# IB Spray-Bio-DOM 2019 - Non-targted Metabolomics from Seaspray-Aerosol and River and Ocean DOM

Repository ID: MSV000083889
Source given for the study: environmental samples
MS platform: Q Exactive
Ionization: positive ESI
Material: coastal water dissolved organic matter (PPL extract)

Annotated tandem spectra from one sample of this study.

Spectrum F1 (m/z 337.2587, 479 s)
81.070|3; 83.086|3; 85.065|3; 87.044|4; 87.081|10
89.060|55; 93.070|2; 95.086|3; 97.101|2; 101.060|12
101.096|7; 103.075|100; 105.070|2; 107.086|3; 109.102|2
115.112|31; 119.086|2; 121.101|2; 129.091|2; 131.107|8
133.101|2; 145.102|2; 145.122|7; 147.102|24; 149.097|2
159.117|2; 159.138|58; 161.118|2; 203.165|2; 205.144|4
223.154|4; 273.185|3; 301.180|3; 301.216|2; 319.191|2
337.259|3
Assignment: Ion C17H37O6+, likely [M+H]+ of C17H36O6; structure open.
Peaks: 87.081 C5H11O+ | 89.060 C4H9O2+ | 101.060 C5H9O2+ | 101.096 C6H13O+ | 103.075 C5H11O2+ | 115.112 C7H15O+ | 131.107 C7H15O2+ | 145.122 C8H17O2+ | 147.102 C7H15O3+ | 159.138 C9H19O2+ | 223.154 C10H23O5+ | 337.259 precursor

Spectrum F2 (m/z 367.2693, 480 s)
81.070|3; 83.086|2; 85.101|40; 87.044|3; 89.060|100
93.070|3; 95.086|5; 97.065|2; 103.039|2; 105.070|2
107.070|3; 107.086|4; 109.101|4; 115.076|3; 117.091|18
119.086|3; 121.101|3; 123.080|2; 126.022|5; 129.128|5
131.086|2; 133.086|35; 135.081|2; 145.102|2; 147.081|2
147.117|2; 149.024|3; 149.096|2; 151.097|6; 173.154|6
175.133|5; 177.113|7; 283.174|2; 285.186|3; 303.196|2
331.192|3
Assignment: Ion C18H39O7+, likely [M+H]+ of C18H38O7; structure open. Likely class: Organooxygen compounds.
Ranked candidates for C18H38O7 [M+H]+: 9% CCC(C)CCOCCOCCOCCOCCOCCOCCO | 8% CCCCCCOCCOCCOCCOCCOCCOCCO | 83% other
Peaks: 85.101 C6H13+ | 89.060 C4H9O2+ | 95.086 C7H11+ | 117.091 C6H13O2+ | 129.128 C8H17O+ | 151.097 C6H15O4+ | 173.154 C10H21O2+ | 175.133 C9H19O3+ | 177.113 C8H17O4+

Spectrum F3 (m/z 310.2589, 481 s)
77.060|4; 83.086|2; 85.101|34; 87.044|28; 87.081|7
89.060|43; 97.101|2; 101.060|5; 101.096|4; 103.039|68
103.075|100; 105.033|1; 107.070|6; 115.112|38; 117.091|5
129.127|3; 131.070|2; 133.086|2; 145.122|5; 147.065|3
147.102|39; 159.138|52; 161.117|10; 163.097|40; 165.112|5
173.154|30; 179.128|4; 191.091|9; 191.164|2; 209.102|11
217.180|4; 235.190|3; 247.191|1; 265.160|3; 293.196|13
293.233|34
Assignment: Ion C15H36NO5+, likely [M+NH4]+ of C15H32O5; structure open.
Ranked candidates for C15H32O5 [M+NH4]+: 7% CCCCOCCCOCCCOCCOCCCO (in silico) | 4% CCCCOCCCOCCCOCCOCCOC (in silico) | 89% other
Peaks: 77.060 C3H9O2+ | 85.101 C6H13+ | 87.044 C4H7O2+ | 87.081 C5H11O+ | 89.060 C4H9O2+ | 101.060 C5H9O2+ | 103.039 C4H7O3+ | 103.075 C5H11O2+ | 107.070 C4H11O3+ | 115.112 C7H15O+ | 117.091 C6H13O2+ | 145.122 C8H17O2+ | 147.102 C7H15O3+ | 159.138 C9H19O2+ | 161.117 C8H17O3+ | 163.097 C7H15O4+ | 165.112 C7H17O4+ | 179.128 C8H19O4+ | 217.180 C12H25O3+ loss of C3H11NO2 | 293.233 C15H33O5+ loss of NH3

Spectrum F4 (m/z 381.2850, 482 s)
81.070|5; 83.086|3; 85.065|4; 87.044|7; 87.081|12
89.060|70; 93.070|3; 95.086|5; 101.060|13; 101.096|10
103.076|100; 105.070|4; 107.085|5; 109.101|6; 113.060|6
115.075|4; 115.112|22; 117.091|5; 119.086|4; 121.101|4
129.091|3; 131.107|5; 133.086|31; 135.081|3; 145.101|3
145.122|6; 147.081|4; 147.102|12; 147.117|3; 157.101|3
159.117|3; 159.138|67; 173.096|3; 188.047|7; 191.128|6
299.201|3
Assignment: Ion C19H41O7+, likely [M+H]+ of C19H40O7; structure open.
Peaks: 81.070 C6H9+ | 85.065 C5H9O+ | 87.044 C4H7O2+ | 87.081 C5H11O+ | 89.060 C4H9O2+ | 95.086 C7H11+ | 101.060 C5H9O2+ | 101.096 C6H13O+ | 103.076 C5H11O2+ | 107.085 C8H11+ | 109.101 C8H13+ | 113.060 C6H9O2+ | 115.112 C7H15O+ | 117.091 C6H13O2+ | 131.107 C7H15O2+ | 145.122 C8H17O2+ | 147.081 C10H11O+ | 147.102 C7H15O3+ | 159.138 C9H19O2+ | 191.128 C9H19O4+

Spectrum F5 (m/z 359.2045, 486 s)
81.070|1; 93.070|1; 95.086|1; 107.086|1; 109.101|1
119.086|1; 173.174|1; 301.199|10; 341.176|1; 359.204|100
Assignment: Ion C16H32NaO7+, likely [M+Na]+ of C16H32O7; structure open. This ion alone may not settle the call.
Peaks: 81.070 C6H9+ | 93.070 C7H9+ | 95.086 C7H11+ | 107.086 C8H11+ | 109.101 C8H13+ | 119.086 C9H11+ | 301.199 C14H30NaO5+ loss of C2H2O2 | 359.204 precursor
